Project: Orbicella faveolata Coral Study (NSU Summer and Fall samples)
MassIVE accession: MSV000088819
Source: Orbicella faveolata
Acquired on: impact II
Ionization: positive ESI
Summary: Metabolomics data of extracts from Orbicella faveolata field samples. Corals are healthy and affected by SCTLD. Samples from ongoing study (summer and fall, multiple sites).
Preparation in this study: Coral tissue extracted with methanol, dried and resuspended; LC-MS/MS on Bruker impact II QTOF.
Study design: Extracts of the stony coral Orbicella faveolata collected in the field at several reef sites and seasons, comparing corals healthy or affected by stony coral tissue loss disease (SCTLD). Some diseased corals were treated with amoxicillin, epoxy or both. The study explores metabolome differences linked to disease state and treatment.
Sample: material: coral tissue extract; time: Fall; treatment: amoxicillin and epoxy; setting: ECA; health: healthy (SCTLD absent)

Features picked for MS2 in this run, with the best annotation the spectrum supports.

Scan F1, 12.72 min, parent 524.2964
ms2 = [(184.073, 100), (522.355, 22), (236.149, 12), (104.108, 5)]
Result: Composition C24H47NO9P+; not identified further. Class: Glycerophospholipids. Estimated probability 0.94.
Peaks:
- 236.149 C10H22NO5+
- 104.108 C5H14NO+

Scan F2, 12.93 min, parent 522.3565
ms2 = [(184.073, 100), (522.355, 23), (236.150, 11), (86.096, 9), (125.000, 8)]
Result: Composition C26H53NO7P+; not identified further. Class: Glycerophospholipids. Estimated probability 1.00.
Peaks:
- 522.355 precursor
- 125.000 C2H6O4P+
- 86.096 C5H12N+

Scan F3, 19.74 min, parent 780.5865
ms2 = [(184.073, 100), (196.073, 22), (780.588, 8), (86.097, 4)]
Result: Composition C45H83NO7P+; not identified further. Class: Glycerophospholipids. Estimated probability 0.99.
Peaks:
- 780.588 precursor
- 196.073 C6H15NO4P+

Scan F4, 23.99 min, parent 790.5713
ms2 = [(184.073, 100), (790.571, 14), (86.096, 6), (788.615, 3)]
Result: Composition C44H82NNaO7P+; not identified further. Class: Glycerophospholipids. Another ion of the same compound would help confirm this. Estimated probability 0.94.
Peaks:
- 790.571 precursor
- 86.096 C5H12N+
